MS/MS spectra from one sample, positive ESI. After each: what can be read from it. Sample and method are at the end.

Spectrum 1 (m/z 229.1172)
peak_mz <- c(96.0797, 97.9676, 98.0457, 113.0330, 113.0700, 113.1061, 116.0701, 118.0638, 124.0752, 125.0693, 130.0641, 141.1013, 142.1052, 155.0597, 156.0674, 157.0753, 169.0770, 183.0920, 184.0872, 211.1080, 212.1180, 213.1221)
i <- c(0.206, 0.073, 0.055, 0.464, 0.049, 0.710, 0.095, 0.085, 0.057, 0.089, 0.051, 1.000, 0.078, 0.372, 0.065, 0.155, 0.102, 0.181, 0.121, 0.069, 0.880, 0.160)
Likely formula C10H16N2O4 ([M+H]+, ion C10H17N2O4+). Observed at 1.8 min.
Assigned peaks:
m/z 211.1080 C10H15N2O3+
m/z 157.0753 C10H9N2+
m/z 141.1013 C7H13N2O+
m/z 130.0641 C9H8N+
m/z 125.0693 C6H9N2O+
m/z 124.0752 C7H10NO+
m/z 118.0638 C8H8N+
m/z 116.0701 C5H10NO2+
m/z 113.1061 C6H13N2+
m/z 113.0700 C5H9N2O+
m/z 113.0330 C4H5N2O2+
m/z 96.0797 C6H10N+

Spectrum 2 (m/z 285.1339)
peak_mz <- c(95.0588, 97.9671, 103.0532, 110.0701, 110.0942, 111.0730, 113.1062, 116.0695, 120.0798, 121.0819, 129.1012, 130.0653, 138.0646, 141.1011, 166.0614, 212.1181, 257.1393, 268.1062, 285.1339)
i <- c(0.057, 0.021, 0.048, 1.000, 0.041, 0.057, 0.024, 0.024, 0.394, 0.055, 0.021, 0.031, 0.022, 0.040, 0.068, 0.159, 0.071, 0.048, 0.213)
The ion is C15H17N4O2+. Likely class: Carboxylic acids and derivatives. Observed at 1.9 min.
Structure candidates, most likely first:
0.49 CYCLO(-HIS-PHE), O=C1NC(Cc2cnc[nH]2)C(=O)NC1Cc1ccccc1 as [M+H]+
0.14 Phe-his, NC(Cc1ccccc1)C(=O)NC(Cc1cnc[nH]1)C(=O)O as [M+H-H2O]+
0.37 other
Assigned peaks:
m/z 285.1339 C15H17N4O2+ precursor
m/z 268.1062 C15H14N3O2+
m/z 257.1393 C14H17N4O+
m/z 212.1181 C13H14N3+
m/z 166.0614 C7H8N3O2+
m/z 120.0798 C8H10N+
m/z 110.0942 C7H12N+
m/z 110.0701 C5H8N3+
m/z 103.0532 C8H7+
m/z 95.0588 C5H7N2+

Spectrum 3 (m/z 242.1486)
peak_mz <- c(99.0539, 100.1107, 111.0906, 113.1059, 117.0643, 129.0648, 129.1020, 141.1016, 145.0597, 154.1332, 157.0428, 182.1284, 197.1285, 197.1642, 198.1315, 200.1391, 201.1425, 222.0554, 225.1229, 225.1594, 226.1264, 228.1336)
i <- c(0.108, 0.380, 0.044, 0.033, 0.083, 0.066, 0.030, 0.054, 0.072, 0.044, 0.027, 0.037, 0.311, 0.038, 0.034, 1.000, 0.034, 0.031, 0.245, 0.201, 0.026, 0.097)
Best ion formula, uncertain: C11H20N3O3+. Observed at 2.0 min.
Assigned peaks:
m/z 228.1336 C10H18N3O3+
m/z 225.1229 C11H17N2O3+
m/z 200.1391 C9H18N3O2+
m/z 197.1285 C10H17N2O2+
m/z 154.1332 C8H16N3+
m/z 145.0597 C5H9N2O3+
m/z 141.1016 C7H13N2O+
m/z 129.0648 C5H9N2O2+
m/z 117.0643 C4H9N2O2+
m/z 111.0906 C6H11N2+
m/z 100.1107 C6H14N+
m/z 99.0539 C4H7N2O+

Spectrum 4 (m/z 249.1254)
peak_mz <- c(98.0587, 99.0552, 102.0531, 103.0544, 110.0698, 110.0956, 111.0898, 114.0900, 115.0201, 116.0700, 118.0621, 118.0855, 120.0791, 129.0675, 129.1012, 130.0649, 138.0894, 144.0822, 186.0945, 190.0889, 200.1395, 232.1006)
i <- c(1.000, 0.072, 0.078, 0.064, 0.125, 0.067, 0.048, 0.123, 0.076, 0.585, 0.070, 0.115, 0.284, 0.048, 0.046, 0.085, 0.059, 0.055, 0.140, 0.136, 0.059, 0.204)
Level 4: C10H20N2O3S | [M+H]+. Observed at 2.1 min.
Assigned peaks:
m/z 232.1006 C10H18NO3S+
m/z 190.0889 C8H16NO2S+
m/z 186.0945 C9H16NOS+
m/z 144.0822 C7H14NS+
m/z 138.0894 C8H12NO+
m/z 130.0649 C9H8N+
m/z 129.0675 C10H9+
m/z 120.0791 C8H10N+
m/z 118.0855 C5H12NO2+
m/z 116.0700 C5H10NO2+
m/z 115.0201 C5H7OS+
m/z 114.0900 C6H12NO+
m/z 111.0898 C6H11N2+
m/z 110.0956 C7H12N+
m/z 103.0544 C8H7+
m/z 102.0531 C4H8NO2+
m/z 99.0552 C4H7N2O+
m/z 98.0587 C5H8NO+

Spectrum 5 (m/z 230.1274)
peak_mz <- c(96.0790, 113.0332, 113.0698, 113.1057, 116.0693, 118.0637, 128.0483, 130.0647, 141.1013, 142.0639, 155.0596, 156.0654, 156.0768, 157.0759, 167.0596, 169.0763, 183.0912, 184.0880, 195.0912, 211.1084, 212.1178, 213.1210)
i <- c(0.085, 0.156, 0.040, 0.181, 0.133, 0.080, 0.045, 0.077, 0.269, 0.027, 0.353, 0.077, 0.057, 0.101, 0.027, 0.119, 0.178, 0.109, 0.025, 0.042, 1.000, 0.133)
C13H16N3O+ fits the precursor and fragments; [M+H]+ of C13H15N3O. Structure not assigned. Observed at 2.2 min.
Assigned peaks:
m/z 212.1178 C13H14N3+
m/z 183.0912 C12H11N2+
m/z 169.0763 C11H9N2+
m/z 157.0759 C10H9N2+
m/z 155.0596 C10H7N2+
m/z 141.1013 C7H13N2O+
m/z 130.0647 C9H8N+
m/z 128.0483 C9H6N+
m/z 118.0637 C8H8N+
m/z 113.0698 C5H9N2O+
m/z 96.0790 C6H10N+

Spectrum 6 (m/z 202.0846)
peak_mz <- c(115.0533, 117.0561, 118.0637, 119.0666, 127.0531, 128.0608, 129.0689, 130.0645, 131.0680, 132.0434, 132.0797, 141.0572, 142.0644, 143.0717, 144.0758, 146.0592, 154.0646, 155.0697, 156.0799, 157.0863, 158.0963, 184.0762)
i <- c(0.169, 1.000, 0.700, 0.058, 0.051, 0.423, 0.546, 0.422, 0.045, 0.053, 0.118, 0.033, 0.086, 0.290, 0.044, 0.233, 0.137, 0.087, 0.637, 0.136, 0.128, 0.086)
The ion is C12H12NO2+. Observed at 2.8 min.
Assigned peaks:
m/z 184.0762 C12H10NO+
m/z 158.0963 C11H12N+
m/z 156.0799 C11H10N+
m/z 154.0646 C11H8N+
m/z 146.0592 C9H8NO+
m/z 142.0644 C10H8N+
m/z 132.0797 C9H10N+
m/z 132.0434 C8H6NO+
m/z 130.0645 C9H8N+
m/z 129.0689 C10H9+
m/z 127.0531 C10H7+
m/z 118.0637 C8H8N+
m/z 115.0533 C9H7+

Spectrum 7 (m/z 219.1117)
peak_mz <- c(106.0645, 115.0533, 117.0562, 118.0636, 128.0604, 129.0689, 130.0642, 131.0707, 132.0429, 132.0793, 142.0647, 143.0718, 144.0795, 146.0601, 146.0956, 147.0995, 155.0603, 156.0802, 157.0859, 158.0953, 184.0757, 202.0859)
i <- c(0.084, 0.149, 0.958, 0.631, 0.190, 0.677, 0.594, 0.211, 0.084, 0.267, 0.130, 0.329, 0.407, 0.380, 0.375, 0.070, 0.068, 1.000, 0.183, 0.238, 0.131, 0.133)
Likely formula C12H14N2O2 ([M+H]+, ion C12H15N2O2+). Likely class: Indoles and derivatives. Observed at 3.4 min.
Assigned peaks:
m/z 202.0859 C12H12NO2+
m/z 184.0757 C12H10NO+
m/z 158.0953 C11H12N+
m/z 156.0802 C11H10N+
m/z 155.0603 C10H7N2+
m/z 146.0956 C10H12N+
m/z 146.0601 C9H8NO+
m/z 144.0795 C10H10N+
m/z 142.0647 C10H8N+
m/z 132.0793 C9H10N+
m/z 132.0429 C8H6NO+
m/z 130.0642 C9H8N+
m/z 129.0689 C10H9+
m/z 118.0636 C8H8N+
m/z 115.0533 C9H7+
m/z 106.0645 C7H8N+

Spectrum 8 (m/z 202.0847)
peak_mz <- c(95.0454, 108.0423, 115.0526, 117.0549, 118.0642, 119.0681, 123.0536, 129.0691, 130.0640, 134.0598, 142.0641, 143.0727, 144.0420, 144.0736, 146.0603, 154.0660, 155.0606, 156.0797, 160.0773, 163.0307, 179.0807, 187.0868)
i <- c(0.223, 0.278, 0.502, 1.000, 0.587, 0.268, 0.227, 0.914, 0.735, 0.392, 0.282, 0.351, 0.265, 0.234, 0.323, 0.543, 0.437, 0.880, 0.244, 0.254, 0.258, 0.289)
Best ion formula, uncertain: C12H12NO2+. Observed at 3.4 min.
Assigned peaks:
m/z 156.0797 C11H10N+
m/z 154.0660 C11H8N+
m/z 146.0603 C9H8NO+
m/z 144.0420 C9H6NO+
m/z 142.0641 C10H8N+
m/z 134.0598 C8H8NO+
m/z 130.0640 C9H8N+
m/z 129.0691 C10H9+
m/z 118.0642 C8H8N+
m/z 115.0526 C9H7+
m/z 108.0423 C6H6NO+

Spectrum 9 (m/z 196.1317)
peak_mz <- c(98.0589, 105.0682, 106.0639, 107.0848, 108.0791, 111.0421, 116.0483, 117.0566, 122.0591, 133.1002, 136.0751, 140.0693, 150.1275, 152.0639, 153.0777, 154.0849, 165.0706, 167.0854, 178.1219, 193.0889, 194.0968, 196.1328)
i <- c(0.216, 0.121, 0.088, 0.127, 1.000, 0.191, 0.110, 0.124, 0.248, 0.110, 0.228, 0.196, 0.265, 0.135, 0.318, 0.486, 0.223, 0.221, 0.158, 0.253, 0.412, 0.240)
The ion is C11H18NO2+. Observed at 3.7 min.
Assigned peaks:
m/z 196.1328 C11H18NO2+ precursor
m/z 178.1219 C11H16NO+
m/z 154.0849 C8H12NO2+
m/z 150.1275 C10H16N+
m/z 140.0693 C7H10NO2+
m/z 136.0751 C8H10NO+
m/z 133.1002 C10H13+
m/z 122.0591 C7H8NO+
m/z 116.0483 C8H6N+
m/z 111.0421 C6H7O2+
m/z 108.0791 C7H10N+
m/z 107.0848 C8H11+
m/z 106.0639 C7H8N+
m/z 105.0682 C8H9+
m/z 98.0589 C5H8NO+

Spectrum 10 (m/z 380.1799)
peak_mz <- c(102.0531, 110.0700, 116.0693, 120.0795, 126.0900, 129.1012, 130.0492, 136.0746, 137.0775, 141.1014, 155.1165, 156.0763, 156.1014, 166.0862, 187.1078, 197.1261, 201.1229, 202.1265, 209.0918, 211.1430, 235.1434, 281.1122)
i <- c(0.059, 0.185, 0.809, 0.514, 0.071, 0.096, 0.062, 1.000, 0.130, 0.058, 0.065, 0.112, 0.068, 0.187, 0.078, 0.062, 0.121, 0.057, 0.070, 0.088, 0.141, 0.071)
Likely formula C18H25N3O6 ([M+H]+, ion C18H26N3O6+). Observed at 3.9 min.
Assigned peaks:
m/z 281.1122 C13H17N2O5+
m/z 235.1434 C13H19N2O2+
m/z 211.1430 C11H19N2O2+
m/z 209.0918 C10H13N2O3+
m/z 201.1229 C9H17N2O3+
m/z 197.1261 C10H17N2O2+
m/z 187.1078 C8H15N2O3+
m/z 166.0862 C9H12NO2+
m/z 156.1014 C8H14NO2+
m/z 156.0763 C6H10N3O2+
m/z 155.1165 C8H15N2O+
m/z 141.1014 C7H13N2O+
m/z 136.0746 C8H10NO+
m/z 130.0492 C5H8NO3+
m/z 126.0900 C7H12NO+
m/z 120.0795 C8H10N+
m/z 116.0693 C5H10NO2+
m/z 110.0700 C5H8N3+
m/z 102.0531 C4H8NO2+

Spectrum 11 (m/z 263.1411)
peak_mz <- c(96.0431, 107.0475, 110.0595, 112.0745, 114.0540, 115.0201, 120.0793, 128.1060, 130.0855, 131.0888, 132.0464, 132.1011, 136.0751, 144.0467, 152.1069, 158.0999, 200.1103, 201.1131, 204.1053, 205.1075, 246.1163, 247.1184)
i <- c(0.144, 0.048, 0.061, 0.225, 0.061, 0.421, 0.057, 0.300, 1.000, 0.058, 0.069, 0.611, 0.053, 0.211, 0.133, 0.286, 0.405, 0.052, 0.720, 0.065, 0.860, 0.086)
The ion is best explained as C11H23N2O3S+. Observed at 3.9 min.
Assigned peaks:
m/z 246.1163 C11H20NO3S+
m/z 204.1053 C9H18NO2S+
m/z 200.1103 C10H18NOS+
m/z 158.0999 C8H16NS+
m/z 152.1069 C9H14NO+
m/z 144.0467 C6H10NOS+
m/z 136.0751 C8H10NO+
m/z 132.1011 C6H14NO2+
m/z 132.0464 C5H10NOS+
m/z 130.0855 C6H12NO2+
m/z 128.1060 C7H14NO+
m/z 120.0793 C8H10N+
m/z 115.0201 C5H7OS+
m/z 114.0540 C5H8NO2+
m/z 112.0745 C6H10NO+
m/z 110.0595 C6H8NO+
m/z 107.0475 C7H7O+
m/z 96.0431 C5H6NO+

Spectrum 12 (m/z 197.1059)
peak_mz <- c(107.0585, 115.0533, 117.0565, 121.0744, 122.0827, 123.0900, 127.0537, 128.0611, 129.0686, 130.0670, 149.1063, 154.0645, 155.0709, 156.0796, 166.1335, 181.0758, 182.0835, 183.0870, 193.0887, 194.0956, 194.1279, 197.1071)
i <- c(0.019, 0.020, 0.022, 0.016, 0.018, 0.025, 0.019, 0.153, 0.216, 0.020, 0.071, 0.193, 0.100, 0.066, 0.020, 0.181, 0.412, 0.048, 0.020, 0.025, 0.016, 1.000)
Likely formula C13H12N2 ([M+H]+, ion C13H13N2+). Observed at 4.1 min.
Assigned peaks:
m/z 197.1071 C13H13N2+ precursor
m/z 181.0758 C12H9N2+
m/z 156.0796 C11H10N+
m/z 154.0645 C11H8N+
m/z 129.0686 C10H9+
m/z 127.0537 C10H7+
m/z 115.0533 C9H7+
m/z 107.0585 C6H7N2+

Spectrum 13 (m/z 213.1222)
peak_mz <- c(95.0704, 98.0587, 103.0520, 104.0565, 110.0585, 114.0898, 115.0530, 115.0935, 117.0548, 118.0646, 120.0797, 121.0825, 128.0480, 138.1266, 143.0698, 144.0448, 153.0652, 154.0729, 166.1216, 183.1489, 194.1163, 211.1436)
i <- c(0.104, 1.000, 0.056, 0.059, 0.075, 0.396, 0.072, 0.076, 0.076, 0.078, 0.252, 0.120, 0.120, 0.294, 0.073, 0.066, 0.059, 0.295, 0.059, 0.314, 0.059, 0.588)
The ion is C10H17N2O3+. Possibly formed in the source. Observed at 4.5 min.
Assigned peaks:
m/z 153.0652 C7H9N2O2+
m/z 143.0698 C7H11O3+
m/z 138.1266 C9H16N+
m/z 128.0480 C9H6N+
m/z 120.0797 C8H10N+
m/z 118.0646 C8H8N+
m/z 117.0548 C5H9O3+
m/z 115.0530 C9H7+
m/z 114.0898 C6H12NO+
m/z 110.0585 C6H8NO+
m/z 103.0520 C8H7+
m/z 98.0587 C5H8NO+

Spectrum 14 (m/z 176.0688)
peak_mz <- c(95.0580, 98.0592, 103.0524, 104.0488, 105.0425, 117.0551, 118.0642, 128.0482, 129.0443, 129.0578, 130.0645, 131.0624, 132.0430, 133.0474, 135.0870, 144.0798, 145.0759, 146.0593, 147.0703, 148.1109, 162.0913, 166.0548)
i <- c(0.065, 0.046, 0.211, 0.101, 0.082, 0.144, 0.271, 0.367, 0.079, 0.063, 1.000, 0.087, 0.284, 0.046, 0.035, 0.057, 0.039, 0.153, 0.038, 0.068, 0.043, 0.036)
Likely formula C10H9NO2 ([M+H]+, ion C10H10NO2+). Observed at 4.5 min.
Assigned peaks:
m/z 146.0593 C9H8NO+
m/z 132.0430 C8H6NO+
m/z 130.0645 C9H8N+
m/z 128.0482 C9H6N+
m/z 118.0642 C8H8N+
m/z 104.0488 C7H6N+
m/z 103.0524 C8H7+

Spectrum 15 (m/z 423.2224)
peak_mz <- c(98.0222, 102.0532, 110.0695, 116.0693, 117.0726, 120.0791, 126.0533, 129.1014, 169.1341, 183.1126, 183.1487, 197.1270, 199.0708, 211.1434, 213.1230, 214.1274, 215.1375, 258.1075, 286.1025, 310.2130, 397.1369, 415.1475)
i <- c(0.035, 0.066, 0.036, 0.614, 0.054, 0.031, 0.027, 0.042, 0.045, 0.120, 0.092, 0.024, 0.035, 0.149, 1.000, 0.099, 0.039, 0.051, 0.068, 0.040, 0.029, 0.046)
Likely formula C20H30N4O6 ([M+H]+, ion C20H31N4O6+). Observed at 4.5 min.
Assigned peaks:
m/z 286.1025 C11H16N3O6+
m/z 258.1075 C10H16N3O5+
m/z 213.1230 C10H17N2O3+
m/z 211.1434 C11H19N2O2+
m/z 183.1487 C10H19N2O+
m/z 183.1126 C9H15N2O2+
m/z 169.1341 C9H17N2O+
m/z 116.0693 C5H10NO2+
m/z 102.0532 C4H8NO2+

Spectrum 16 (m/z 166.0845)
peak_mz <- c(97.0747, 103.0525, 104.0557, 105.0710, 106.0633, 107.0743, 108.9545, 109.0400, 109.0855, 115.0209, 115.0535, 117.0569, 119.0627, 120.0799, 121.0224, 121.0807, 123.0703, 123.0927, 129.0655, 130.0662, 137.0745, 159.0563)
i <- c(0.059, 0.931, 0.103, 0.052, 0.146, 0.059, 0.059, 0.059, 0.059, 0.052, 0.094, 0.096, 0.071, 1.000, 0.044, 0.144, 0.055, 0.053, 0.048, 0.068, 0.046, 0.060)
Likely formula C9H11NO2 ([M+H]+, ion C9H12NO2+). Observed at 4.6 min.
Structure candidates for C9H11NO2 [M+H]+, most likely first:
0.24 Phenylalanine, NC(Cc1ccccc1)C(=O)O
0.76 other
Assigned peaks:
m/z 130.0662 C9H8N+
m/z 120.0799 C8H10N+
m/z 106.0633 C7H8N+
m/z 105.0710 C8H9+
m/z 103.0525 C8H7+

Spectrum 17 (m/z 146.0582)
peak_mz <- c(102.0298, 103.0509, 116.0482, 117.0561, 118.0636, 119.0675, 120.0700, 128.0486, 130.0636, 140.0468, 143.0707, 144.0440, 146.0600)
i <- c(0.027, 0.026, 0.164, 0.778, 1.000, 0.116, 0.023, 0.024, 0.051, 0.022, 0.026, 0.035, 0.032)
The ion is C9H8NO+. Observed at 4.9 min.
Assigned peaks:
m/z 146.0600 C9H8NO+ precursor
m/z 118.0636 C8H8N+
m/z 116.0482 C8H6N+

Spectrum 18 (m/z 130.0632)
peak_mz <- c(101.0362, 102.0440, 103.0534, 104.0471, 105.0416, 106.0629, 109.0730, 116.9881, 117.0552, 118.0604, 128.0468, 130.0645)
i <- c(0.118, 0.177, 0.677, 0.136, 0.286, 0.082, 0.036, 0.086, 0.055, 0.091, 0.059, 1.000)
The ion is C9H8N+. Possibly formed in the source. Observed at 5.3 min.
Assigned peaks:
m/z 130.0645 C9H8N+ precursor
m/z 104.0471 C7H6N+
m/z 103.0534 C8H7+
m/z 101.0362 C8H5+

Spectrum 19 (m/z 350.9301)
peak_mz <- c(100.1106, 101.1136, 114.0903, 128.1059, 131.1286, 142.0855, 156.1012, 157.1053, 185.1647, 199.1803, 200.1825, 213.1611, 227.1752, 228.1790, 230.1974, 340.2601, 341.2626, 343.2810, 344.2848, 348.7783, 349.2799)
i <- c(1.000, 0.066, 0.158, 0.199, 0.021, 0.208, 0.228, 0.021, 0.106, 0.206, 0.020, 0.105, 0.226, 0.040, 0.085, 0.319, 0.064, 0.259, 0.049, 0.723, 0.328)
Unknown. Observed at 5.4 min.

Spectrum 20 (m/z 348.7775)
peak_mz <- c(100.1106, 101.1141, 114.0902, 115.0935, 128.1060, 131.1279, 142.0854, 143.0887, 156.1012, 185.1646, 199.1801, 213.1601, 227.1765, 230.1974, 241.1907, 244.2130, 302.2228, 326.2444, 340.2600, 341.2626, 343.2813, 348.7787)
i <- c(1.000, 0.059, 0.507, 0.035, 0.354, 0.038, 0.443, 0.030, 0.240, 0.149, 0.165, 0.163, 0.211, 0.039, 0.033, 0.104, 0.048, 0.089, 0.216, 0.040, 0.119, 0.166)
Unassigned. Observed at 5.4 min.

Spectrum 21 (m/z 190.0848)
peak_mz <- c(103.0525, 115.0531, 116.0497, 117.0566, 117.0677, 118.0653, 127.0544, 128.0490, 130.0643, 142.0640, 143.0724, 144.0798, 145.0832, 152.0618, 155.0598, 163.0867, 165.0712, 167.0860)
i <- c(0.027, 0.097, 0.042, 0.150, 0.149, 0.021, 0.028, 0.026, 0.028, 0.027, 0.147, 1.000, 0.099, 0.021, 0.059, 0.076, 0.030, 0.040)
Likely formula C11H11NO2 ([M+H]+, ion C11H12NO2+). Likely class: Indoles and derivatives. Observed at 6.1 min.
Structure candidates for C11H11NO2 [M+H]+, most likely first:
0.40 (3-indolyl) propionic acid, CC(C(=O)O)c1c[nH]c2ccccc12
0.03 2-(1H-indol-3-yl)ethyl formate, O=COCCc1c[nH]c2ccccc12
0.03 2-(1H-indol-6-yl)propanoic acid, CC(C(=O)O)c1ccc2cc[nH]c2c1
0.54 other
Assigned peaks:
m/z 144.0798 C10H10N+
m/z 117.0677 C9H9+
m/z 116.0497 C8H6N+
m/z 115.0531 C9H7+

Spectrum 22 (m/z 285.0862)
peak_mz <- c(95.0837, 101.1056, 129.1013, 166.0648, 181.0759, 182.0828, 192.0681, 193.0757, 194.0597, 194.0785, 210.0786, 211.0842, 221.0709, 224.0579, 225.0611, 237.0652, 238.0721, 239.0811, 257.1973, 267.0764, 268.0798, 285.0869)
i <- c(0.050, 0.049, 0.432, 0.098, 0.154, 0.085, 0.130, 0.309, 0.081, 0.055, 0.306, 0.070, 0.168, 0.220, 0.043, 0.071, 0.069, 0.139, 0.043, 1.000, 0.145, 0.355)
Likely formula C15H12N2O4 ([M+H]+, ion C15H13N2O4+). Observed at 6.2 min.
Structure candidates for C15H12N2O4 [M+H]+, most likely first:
0.40 Griseoluteic acid, COc1ccc(CO)c2nc3cccc(C(=O)O)c3nc12
0.60 other
Assigned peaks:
m/z 285.0869 C15H13N2O4+ precursor
m/z 267.0764 C15H11N2O3+
m/z 239.0811 C14H11N2O2+
m/z 237.0652 C14H9N2O2+
m/z 221.0709 C14H9N2O+
m/z 194.0597 C13H8NO+
m/z 193.0757 C13H9N2+
m/z 181.0759 C12H9N2+
m/z 166.0648 C12H8N+

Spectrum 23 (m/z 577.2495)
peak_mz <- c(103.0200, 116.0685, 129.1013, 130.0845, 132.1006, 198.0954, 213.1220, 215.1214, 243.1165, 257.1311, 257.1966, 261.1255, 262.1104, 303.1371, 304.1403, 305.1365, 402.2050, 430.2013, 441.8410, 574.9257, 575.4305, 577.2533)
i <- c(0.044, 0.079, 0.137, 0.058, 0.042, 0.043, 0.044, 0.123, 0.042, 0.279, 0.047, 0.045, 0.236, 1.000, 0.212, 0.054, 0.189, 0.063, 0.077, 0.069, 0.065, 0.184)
Formula C33H34F2N2O5 ([M+H]+), rings plus double bonds: 17. No structure assigned. Observed at 6.5 min.
Assigned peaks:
m/z 577.2533 C33H35F2N2O5+ precursor
m/z 132.1006 C6H14NO2+
m/z 130.0845 C6H12NO2+
m/z 116.0685 C5H10NO2+
m/z 103.0200 C4H4FO2+

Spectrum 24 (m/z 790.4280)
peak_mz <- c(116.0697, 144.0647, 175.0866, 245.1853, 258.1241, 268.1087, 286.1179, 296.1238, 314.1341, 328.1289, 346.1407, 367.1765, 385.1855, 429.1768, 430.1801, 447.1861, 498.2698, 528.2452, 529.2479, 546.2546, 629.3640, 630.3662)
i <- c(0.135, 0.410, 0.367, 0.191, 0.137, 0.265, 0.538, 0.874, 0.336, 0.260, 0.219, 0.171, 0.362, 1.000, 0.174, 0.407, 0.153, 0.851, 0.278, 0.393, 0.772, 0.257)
Unknown. Observed at 7.2 min.

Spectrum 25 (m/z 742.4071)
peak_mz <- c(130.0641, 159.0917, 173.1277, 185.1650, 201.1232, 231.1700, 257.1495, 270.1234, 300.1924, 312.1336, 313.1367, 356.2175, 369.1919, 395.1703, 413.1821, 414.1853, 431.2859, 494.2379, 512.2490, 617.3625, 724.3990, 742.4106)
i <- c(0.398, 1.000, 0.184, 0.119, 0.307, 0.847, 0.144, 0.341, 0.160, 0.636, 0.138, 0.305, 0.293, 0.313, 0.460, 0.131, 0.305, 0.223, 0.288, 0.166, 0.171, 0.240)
Likely formula C37H55N7O9 ([M+H]+, ion C37H56N7O9+). Likely class: Peptidomimetics. Observed at 7.8 min.
Assigned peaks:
m/z 742.4106 C37H56N7O9+ precursor
m/z 724.3990 C37H54N7O8+
m/z 231.1700 C11H23N2O3+
m/z 201.1232 C9H17N2O3+
m/z 185.1650 C10H21N2O+
m/z 173.1277 C8H17N2O2+
m/z 159.0917 C10H11N2+
m/z 130.0641 C9H8N+

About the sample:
Species: Photorhabdus or Xenorhabdus
Instrument: impact
Preparation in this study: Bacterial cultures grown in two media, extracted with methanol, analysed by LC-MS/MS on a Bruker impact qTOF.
Sample metadata: method: Bruker impact qTOF LC-MS/MS; material: bacterial culture extract; extract: methanol
Dataset: PhotoXeno Thai screen
Keywords: Thailand, Bacteria, Xenorhabdus, Photorhabdus
Repository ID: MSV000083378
